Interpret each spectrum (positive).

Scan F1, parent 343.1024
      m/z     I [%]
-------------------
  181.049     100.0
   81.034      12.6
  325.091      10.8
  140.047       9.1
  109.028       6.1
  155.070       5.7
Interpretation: Composition C15H19O9+; not identified further. Likely class: Tannins. RT = 2.7 min.
Fragment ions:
- 325.091 = C15H17O8+ (H2O lost)
- 181.049 = C9H9O4+ (C6H10O5 lost)
- 155.070 = C8H11O3+ (C7H8O6 lost)
- 109.028 = C6H5O2+
- 81.034 = C5H5O+

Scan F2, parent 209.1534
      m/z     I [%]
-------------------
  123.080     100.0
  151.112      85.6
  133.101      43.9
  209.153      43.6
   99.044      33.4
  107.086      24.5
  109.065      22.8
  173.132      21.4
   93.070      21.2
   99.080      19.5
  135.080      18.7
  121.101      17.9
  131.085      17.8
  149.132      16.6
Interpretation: Composition C13H21O2+; not identified further. RT = 2.8 min.
Fragment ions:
- 209.153 = C13H21O2+ (precursor)
- 173.132 = C13H17+ (2 H2O lost)
- 151.112 = C10H15O+ (C3H6O lost)
- 149.132 = C11H17+ (C2H4O2 lost)
- 135.080 = C9H11O+ (C4H10O lost)
- 133.101 = C10H13+ (C3H8O2 lost)
- 131.085 = C10H11+ (C3H10O2 lost)
- 123.080 = C8H11O+ (C5H10O lost)
- 121.101 = C9H13+ (C4H8O2 lost)
- 109.065 = C7H9O+ (C6H12O lost)
- 107.086 = C8H11+ (C5H10O2 lost)
- 99.080 = C6H11O+ (C7H10O lost)
- 99.044 = C5H7O2+ (C8H14 lost)
- 93.070 = C7H9+ (C6H12O2 lost)

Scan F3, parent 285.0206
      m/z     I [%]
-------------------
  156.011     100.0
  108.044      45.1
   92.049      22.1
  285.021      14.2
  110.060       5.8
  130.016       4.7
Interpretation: Neutral formula C10H9ClN4O2S ([M+H]+); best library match Sulfachloropyridazine, SMILES Nc1ccc(S(=O)(=O)Nc2ccc(Cl)nn2)cc1. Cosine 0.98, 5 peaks. RT = 2.8 min.
Fragment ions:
- 285.021 = C10H10ClN4O2S+ (precursor)
- 156.011 = C6H6NO2S+ (*S(=O)(=O)c1ccc(N)cc1)
- 130.016 = C4H5ClN3+ (*Nc1ccc(Cl)nn1)
- 110.060 = C6H8NO+ (C4H2ClN3OS lost)
- 108.044 = C6H6NO+ (C4H4ClN3OS lost)
- 92.049 = C6H6N+ (*c1ccc(N)cc1)

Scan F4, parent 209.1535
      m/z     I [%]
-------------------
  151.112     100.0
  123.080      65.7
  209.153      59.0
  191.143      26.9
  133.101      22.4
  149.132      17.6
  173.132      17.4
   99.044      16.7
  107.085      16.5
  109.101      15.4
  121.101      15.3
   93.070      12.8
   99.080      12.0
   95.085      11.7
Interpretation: Composition C13H21O2+; not identified further. RT = 2.9 min.
Fragment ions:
- 209.153 = C13H21O2+ (precursor)
- 191.143 = C13H19O+ (H2O lost)
- 173.132 = C13H17+ (2 H2O lost)
- 151.112 = C10H15O+ (C3H6O lost)
- 149.132 = C11H17+ (C2H4O2 lost)
- 133.101 = C10H13+ (C3H8O2 lost)
- 123.080 = C8H11O+ (C5H10O lost)
- 121.101 = C9H13+ (C4H8O2 lost)
- 109.101 = C8H13+ (C5H8O2 lost)
- 107.085 = C8H11+ (C5H10O2 lost)
- 99.080 = C6H11O+ (C7H10O lost)
- 99.044 = C5H7O2+ (C8H14 lost)
- 95.085 = C7H11+ (C6H10O2 lost)
- 93.070 = C7H9+ (C6H12O2 lost)

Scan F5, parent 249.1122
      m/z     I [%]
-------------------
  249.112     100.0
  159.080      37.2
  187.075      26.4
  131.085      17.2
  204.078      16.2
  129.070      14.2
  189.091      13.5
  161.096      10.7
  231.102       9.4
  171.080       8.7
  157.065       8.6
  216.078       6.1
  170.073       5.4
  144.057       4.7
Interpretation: Composition C14H17O4+; not identified further. RT = 2.9 min.
Fragment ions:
- 249.112 = C14H17O4+ (precursor)
- 231.102 = C14H15O3+ (H2O lost)
- 216.078 = C13H12O3+•
- 204.078 = C12H12O3+•
- 189.091 = C12H13O2+ (C2H4O2 lost)
- 187.075 = C12H11O2+ (C2H6O2 lost)
- 171.080 = C12H11O+ (C2H6O3 lost)
- 170.073 = C12H10O+•
- 161.096 = C11H13O+ (C3H4O3 lost)
- 159.080 = C11H11O+ (C3H6O3 lost)
- 157.065 = C11H9O+ (C3H8O3 lost)
- 144.057 = C10H8O+•
- 131.085 = C10H11+ (C4H6O4 lost)
- 129.070 = C10H9+ (C4H8O4 lost)

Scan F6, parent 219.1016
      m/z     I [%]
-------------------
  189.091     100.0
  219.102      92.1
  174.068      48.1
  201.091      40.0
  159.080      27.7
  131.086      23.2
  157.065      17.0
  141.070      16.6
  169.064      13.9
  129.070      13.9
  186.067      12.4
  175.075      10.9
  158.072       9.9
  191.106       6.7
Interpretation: Composition C13H15O3+; not identified further. RT = 3.0 min.
Fragment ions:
- 219.102 = C13H15O3+ (precursor)
- 201.091 = C13H13O2+ (H2O lost)
- 191.106 = C12H15O2+ (CO lost)
- 189.091 = C12H13O2+ (CH2O lost)
- 186.067 = C12H10O2+•
- 175.075 = C11H11O2+ (C2H4O lost)
- 174.068 = C11H10O2+•
- 169.064 = C12H9O+ (CH6O2 lost)
- 159.080 = C11H11O+ (C2H4O2 lost)
- 157.065 = C11H9O+ (C2H6O2 lost)
- 141.070 = C11H9+ (C2H6O3 lost)
- 131.086 = C10H11+ (C3H4O3 lost)
- 129.070 = C10H9+ (C3H6O3 lost)

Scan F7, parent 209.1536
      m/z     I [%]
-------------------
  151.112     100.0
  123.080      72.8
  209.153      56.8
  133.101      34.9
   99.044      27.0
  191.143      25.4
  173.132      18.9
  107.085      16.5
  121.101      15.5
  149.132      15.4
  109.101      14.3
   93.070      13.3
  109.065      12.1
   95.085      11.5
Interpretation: Composition C13H21O2+; not identified further. RT = 3.0 min.
Fragment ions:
- 209.153 = C13H21O2+ (precursor)
- 191.143 = C13H19O+ (H2O lost)
- 173.132 = C13H17+ (2 H2O lost)
- 151.112 = C10H15O+ (C3H6O lost)
- 149.132 = C11H17+ (C2H4O2 lost)
- 133.101 = C10H13+ (C3H8O2 lost)
- 123.080 = C8H11O+ (C5H10O lost)
- 121.101 = C9H13+ (C4H8O2 lost)
- 109.101 = C8H13+ (C5H8O2 lost)
- 109.065 = C7H9O+ (C6H12O lost)
- 107.085 = C8H11+ (C5H10O2 lost)
- 99.044 = C5H7O2+ (C8H14 lost)
- 95.085 = C7H11+ (C6H10O2 lost)
- 93.070 = C7H9+ (C6H12O2 lost)

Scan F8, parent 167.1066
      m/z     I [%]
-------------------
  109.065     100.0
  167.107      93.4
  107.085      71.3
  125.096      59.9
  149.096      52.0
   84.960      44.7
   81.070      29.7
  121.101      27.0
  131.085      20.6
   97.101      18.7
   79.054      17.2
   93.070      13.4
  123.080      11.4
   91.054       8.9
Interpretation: Composition C10H15O2+; not identified further. RT = 3.0 min.
Fragment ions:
- 167.107 = C10H15O2+ (precursor)
- 149.096 = C10H13O+ (H2O lost)
- 131.085 = C10H11+ (2 H2O lost)
- 125.096 = C8H13O+ (C2H2O lost)
- 123.080 = C8H11O+ (C2H4O lost)
- 121.101 = C9H13+ (CH2O2 lost)
- 109.065 = C7H9O+ (C3H6O lost)
- 107.085 = C8H11+ (C2H4O2 lost)
- 97.101 = C7H13+ (C3H2O2 lost)
- 93.070 = C7H9+ (C3H6O2 lost)
- 91.054 = C7H7+ (C3H8O2 lost)
- 81.070 = C6H9+ (C4H6O2 lost)
- 79.054 = C6H7+ (C4H8O2 lost)

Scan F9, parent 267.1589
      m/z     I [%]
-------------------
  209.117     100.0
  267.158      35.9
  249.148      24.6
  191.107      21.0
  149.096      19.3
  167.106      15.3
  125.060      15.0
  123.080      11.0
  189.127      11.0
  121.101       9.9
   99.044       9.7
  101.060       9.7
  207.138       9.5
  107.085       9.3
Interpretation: Composition C15H23O4+; not identified further. RT = 3.0 min.
Fragment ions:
- 267.158 = C15H23O4+ (precursor)
- 249.148 = C15H21O3+ (H2O lost)
- 209.117 = C12H17O3+ (C3H6O lost)
- 207.138 = C13H19O2+ (C2H4O2 lost)
- 191.107 = C12H15O2+ (C3H8O2 lost)
- 189.127 = C13H17O+ (C2H6O3 lost)
- 167.106 = C10H15O2+ (C5H8O2 lost)
- 149.096 = C10H13O+ (C5H10O3 lost)
- 125.060 = C7H9O2+ (C8H14O2 lost)
- 123.080 = C8H11O+ (C7H12O3 lost)
- 121.101 = C9H13+ (C6H10O4 lost)
- 107.085 = C8H11+ (C7H12O4 lost)
- 101.060 = C5H9O2+ (C10H14O2 lost)
- 99.044 = C5H7O2+ (C10H16O2 lost)

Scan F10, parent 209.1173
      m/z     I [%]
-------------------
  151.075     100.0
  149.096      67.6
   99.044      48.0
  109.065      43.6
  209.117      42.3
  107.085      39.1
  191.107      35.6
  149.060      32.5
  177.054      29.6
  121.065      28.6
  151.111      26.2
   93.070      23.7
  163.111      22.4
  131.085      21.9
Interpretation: Composition C12H17O3+; not identified further. RT = 3.2 min.
Fragment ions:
- 209.117 = C12H17O3+ (precursor)
- 191.107 = C12H15O2+ (H2O lost)
- 163.111 = C11H15O+ (CH2O2 lost)
- 151.111 = C10H15O+ (C2H2O2 lost)
- 151.075 = C9H11O2+ (C3H6O lost)
- 149.096 = C10H13O+ (C2H4O2 lost)
- 149.060 = C9H9O2+ (C3H8O lost)
- 131.085 = C10H11+ (C2H6O3 lost)
- 121.065 = C8H9O+ (C4H8O2 lost)
- 109.065 = C7H9O+ (C5H8O2 lost)
- 107.085 = C8H11+ (C4H6O3 lost)
- 99.044 = C5H7O2+ (C7H10O lost)
- 93.070 = C7H9+ (C5H8O3 lost)

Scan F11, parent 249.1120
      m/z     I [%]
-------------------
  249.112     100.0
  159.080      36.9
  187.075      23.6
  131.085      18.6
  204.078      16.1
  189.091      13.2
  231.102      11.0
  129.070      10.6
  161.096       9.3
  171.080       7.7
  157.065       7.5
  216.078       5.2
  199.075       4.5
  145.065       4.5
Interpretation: Composition C14H17O4+; not identified further. RT = 3.3 min.
Fragment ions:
- 249.112 = C14H17O4+ (precursor)
- 231.102 = C14H15O3+ (H2O lost)
- 216.078 = C13H12O3+•
- 204.078 = C12H12O3+•
- 199.075 = C13H11O2+ (CH6O2 lost)
- 189.091 = C12H13O2+ (C2H4O2 lost)
- 187.075 = C12H11O2+ (C2H6O2 lost)
- 171.080 = C12H11O+ (C2H6O3 lost)
- 161.096 = C11H13O+ (C3H4O3 lost)
- 159.080 = C11H11O+ (C3H6O3 lost)
- 157.065 = C11H9O+ (C3H8O3 lost)
- 145.065 = C10H9O+ (C4H8O3 lost)
- 131.085 = C10H11+ (C4H6O4 lost)
- 129.070 = C10H9+ (C4H8O4 lost)

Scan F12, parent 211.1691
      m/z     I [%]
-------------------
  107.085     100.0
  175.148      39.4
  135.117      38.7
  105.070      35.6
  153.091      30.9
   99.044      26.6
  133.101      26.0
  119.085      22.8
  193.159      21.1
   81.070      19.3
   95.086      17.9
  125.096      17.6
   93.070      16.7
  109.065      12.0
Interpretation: C13H23O2+; most likely C13H22O2 as [M+H]+. No structure assigned. RT = 3.4 min.
Fragment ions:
- 193.159 = C13H21O+ (H2O lost)
- 175.148 = C13H19+ (2 H2O lost)
- 153.091 = C9H13O2+ (C4H10 lost)
- 135.117 = C10H15+ (C3H8O2 lost)
- 133.101 = C10H13+ (C3H10O2 lost)
- 125.096 = C8H13O+ (C5H10O lost)
- 109.065 = C7H9O+ (C6H14O lost)
- 107.085 = C8H11+ (C5H12O2 lost)
- 105.070 = C8H9+ (C5H14O2 lost)
- 99.044 = C5H7O2+ (C8H16 lost)
- 95.086 = C7H11+ (C6H12O2 lost)
- 93.070 = C7H9+ (C6H14O2 lost)
- 81.070 = C6H9+ (C7H14O2 lost)
Ranked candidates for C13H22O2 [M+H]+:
- CC(=O)CCC=C(C)CCC(=O)C(C)C (in silico) 0.09
- C=C1CCC(O)C(C)(C)C1CCC(C)=O 0.07
- 4-(4-hydroxy-2,6,6-trimethylcyclohexen-1-yl)butan-2-one, CC(=O)CCC1=C(C)CC(O)CC1(C)C 0.04
- not listed 0.80

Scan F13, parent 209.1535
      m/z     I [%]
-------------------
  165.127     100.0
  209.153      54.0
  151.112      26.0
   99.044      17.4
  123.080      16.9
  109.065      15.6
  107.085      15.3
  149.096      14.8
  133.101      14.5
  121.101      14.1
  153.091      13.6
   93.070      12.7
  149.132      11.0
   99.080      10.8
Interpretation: Composition C13H21O2+; not identified further. RT = 3.5 min.
Fragment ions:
- 209.153 = C13H21O2+ (precursor)
- 165.127 = C11H17O+ (C2H4O lost)
- 153.091 = C9H13O2+ (C4H8 lost)
- 151.112 = C10H15O+ (C3H6O lost)
- 149.132 = C11H17+ (C2H4O2 lost)
- 149.096 = C10H13O+ (C3H8O lost)
- 133.101 = C10H13+ (C3H8O2 lost)
- 123.080 = C8H11O+ (C5H10O lost)
- 121.101 = C9H13+ (C4H8O2 lost)
- 109.065 = C7H9O+ (C6H12O lost)
- 107.085 = C8H11+ (C5H10O2 lost)
- 99.080 = C6H11O+ (C7H10O lost)
- 99.044 = C5H7O2+ (C8H14 lost)
- 93.070 = C7H9+ (C6H12O2 lost)

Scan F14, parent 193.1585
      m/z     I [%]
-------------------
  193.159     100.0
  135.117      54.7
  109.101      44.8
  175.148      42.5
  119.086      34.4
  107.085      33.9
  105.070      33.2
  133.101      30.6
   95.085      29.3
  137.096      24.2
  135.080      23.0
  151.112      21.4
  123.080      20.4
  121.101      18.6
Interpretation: Composition C13H21O+; not identified further. RT = 3.6 min.
Fragment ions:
- 193.159 = C13H21O+ (precursor)
- 175.148 = C13H19+ (H2O lost)
- 151.112 = C10H15O+ (C3H6 lost)
- 137.096 = C9H13O+ (C4H8 lost)
- 135.117 = C10H15+ (C3H6O lost)
- 135.080 = C9H11O+ (C4H10 lost)
- 133.101 = C10H13+ (C3H8O lost)
- 123.080 = C8H11O+ (C5H10 lost)
- 121.101 = C9H13+ (C4H8O lost)
- 119.086 = C9H11+ (C4H10O lost)
- 109.101 = C8H13+ (C5H8O lost)
- 107.085 = C8H11+ (C5H10O lost)
- 105.070 = C8H9+ (C5H12O lost)
- 95.085 = C7H11+ (C6H10O lost)

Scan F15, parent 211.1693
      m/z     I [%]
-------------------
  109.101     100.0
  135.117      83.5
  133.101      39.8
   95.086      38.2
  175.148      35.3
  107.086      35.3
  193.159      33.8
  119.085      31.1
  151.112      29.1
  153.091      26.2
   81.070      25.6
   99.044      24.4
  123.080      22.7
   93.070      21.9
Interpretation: Composition C13H23O2+; not identified further. RT = 3.6 min.
Fragment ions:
- 193.159 = C13H21O+ (H2O lost)
- 175.148 = C13H19+ (2 H2O lost)
- 153.091 = C9H13O2+ (C4H10 lost)
- 151.112 = C10H15O+ (C3H8O lost)
- 135.117 = C10H15+ (C3H8O2 lost)
- 133.101 = C10H13+ (C3H10O2 lost)
- 123.080 = C8H11O+ (C5H12O lost)
- 109.101 = C8H13+ (C5H10O2 lost)
- 107.086 = C8H11+ (C5H12O2 lost)
- 99.044 = C5H7O2+ (C8H16 lost)
- 95.086 = C7H11+ (C6H12O2 lost)
- 93.070 = C7H9+ (C6H14O2 lost)
- 81.070 = C6H9+ (C7H14O2 lost)

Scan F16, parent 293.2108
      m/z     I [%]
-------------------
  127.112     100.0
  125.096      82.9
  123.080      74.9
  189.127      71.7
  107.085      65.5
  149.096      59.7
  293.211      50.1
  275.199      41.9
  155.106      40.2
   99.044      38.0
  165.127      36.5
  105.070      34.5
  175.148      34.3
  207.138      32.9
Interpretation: Composition C18H29O3+; not identified further. RT = 3.7 min.
Fragment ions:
- 293.211 = C18H29O3+ (precursor)
- 207.138 = C13H19O2+ (C5H10O lost)
- 189.127 = C13H17O+ (C5H12O2 lost)
- 175.148 = C13H19+ (C5H10O3 lost)
- 165.127 = C11H17O+ (C7H12O2 lost)
- 155.106 = C9H15O2+ (C9H14O lost)
- 149.096 = C10H13O+ (C8H16O2 lost)
- 127.112 = C8H15O+ (C10H14O2 lost)
- 125.096 = C8H13O+ (C10H16O2 lost)
- 123.080 = C8H11O+ (C10H18O2 lost)
- 107.085 = C8H11+ (C10H18O3 lost)
- 105.070 = C8H9+ (C10H20O3 lost)
- 99.044 = C5H7O2+ (C13H22O lost)

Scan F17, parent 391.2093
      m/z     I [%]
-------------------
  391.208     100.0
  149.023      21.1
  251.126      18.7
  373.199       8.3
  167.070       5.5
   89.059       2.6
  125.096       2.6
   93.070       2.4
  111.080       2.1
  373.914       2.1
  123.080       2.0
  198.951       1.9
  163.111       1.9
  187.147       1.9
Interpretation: C20H32NaO6+; most likely C20H32O6 as [M+Na]+. No structure assigned. RT = 3.8 min.
Fragment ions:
- 391.208 = C20H32NaO6+ (precursor)
- 373.199 = C20H30NaO5+ (H2O lost)
- 251.126 = C12H20NaO4+ (C8H12O2 lost)
- 167.070 = C9H11O3+
- 163.111 = C11H15O+
- 149.023 = C8H5O3+
- 125.096 = C8H13O+
- 123.080 = C8H11O+
- 111.080 = C7H11O+
- 93.070 = C7H9+
- 89.059 = C4H9O2+
Ranked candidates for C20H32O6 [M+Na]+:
- Platenolide A, CCC1CC(C)C(=O)C=CC=CCC(C)OC(=O)CC(O)C(OC)C1O 0.08
- CC(=CC(=O)O)C=C(C)CC(C)(O)CCCCC1CC(O)C(C)C(=O)O1 (in silico) 0.05
- not listed 0.87

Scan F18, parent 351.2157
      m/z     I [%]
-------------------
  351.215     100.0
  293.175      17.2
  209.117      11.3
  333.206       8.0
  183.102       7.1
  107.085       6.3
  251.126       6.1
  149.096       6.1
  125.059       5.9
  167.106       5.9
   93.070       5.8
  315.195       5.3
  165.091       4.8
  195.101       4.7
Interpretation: Composition C20H31O5+; not identified further. RT = 3.9 min.
Fragment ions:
- 351.215 = C20H31O5+ (precursor)
- 333.206 = C20H29O4+ (H2O lost)
- 315.195 = C20H27O3+ (2 H2O lost)
- 293.175 = C17H25O4+ (C3H6O lost)
- 209.117 = C12H17O3+ (C8H14O2 lost)
- 195.101 = C11H15O3+ (C9H16O2 lost)
- 183.102 = C10H15O3+ (C10H16O2 lost)
- 167.106 = C10H15O2+ (C10H16O3 lost)
- 165.091 = C10H13O2+ (C10H18O3 lost)
- 149.096 = C10H13O+
- 125.059 = C7H9O2+
- 107.085 = C8H11+
- 93.070 = C7H9+

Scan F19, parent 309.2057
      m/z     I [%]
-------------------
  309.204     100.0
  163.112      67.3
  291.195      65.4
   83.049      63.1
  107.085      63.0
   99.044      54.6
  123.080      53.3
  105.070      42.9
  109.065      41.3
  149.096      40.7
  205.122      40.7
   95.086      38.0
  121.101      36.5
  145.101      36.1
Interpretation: Composition C18H29O4+; not identified further. RT = 3.9 min.
Fragment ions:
- 309.204 = C18H29O4+ (precursor)
- 291.195 = C18H27O3+ (H2O lost)
- 205.122 = C13H17O2+ (C5H12O2 lost)
- 163.112 = C11H15O+ (C7H14O3 lost)
- 149.096 = C10H13O+ (C8H16O3 lost)
- 145.101 = C11H13+ (C7H16O4 lost)
- 123.080 = C8H11O+ (C10H18O3 lost)
- 121.101 = C9H13+ (C9H16O4 lost)
- 109.065 = C7H9O+
- 107.085 = C8H11+
- 105.070 = C8H9+
- 99.044 = C5H7O2+
- 95.086 = C7H11+
- 83.049 = C5H7O+

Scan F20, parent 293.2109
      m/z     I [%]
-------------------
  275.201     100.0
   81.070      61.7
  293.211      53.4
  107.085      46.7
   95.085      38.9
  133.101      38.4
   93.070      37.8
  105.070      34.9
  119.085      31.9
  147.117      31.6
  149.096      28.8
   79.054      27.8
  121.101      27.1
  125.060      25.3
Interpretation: Composition C18H29O3+; not identified further. RT = 4.0 min.
Fragment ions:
- 293.211 = C18H29O3+ (precursor)
- 275.201 = C18H27O2+ (H2O lost)
- 149.096 = C10H13O+ (C8H16O2 lost)
- 147.117 = C11H15+ (C7H14O3 lost)
- 133.101 = C10H13+ (C8H16O3 lost)
- 125.060 = C7H9O2+ (C11H20O lost)
- 121.101 = C9H13+ (C9H16O3 lost)
- 119.085 = C9H11+ (C9H18O3 lost)
- 107.085 = C8H11+ (C10H18O3 lost)
- 105.070 = C8H9+ (C10H20O3 lost)
- 95.085 = C7H11+ (C11H18O3 lost)
- 93.070 = C7H9+
- 81.070 = C6H9+
- 79.054 = C6H7+

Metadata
Species named by the depositors: Homo sapiens
MS platform: Q Exactive
Extract: ethanol
Material: surface swab
Setting: house
Dataset: Homechem LCMS data
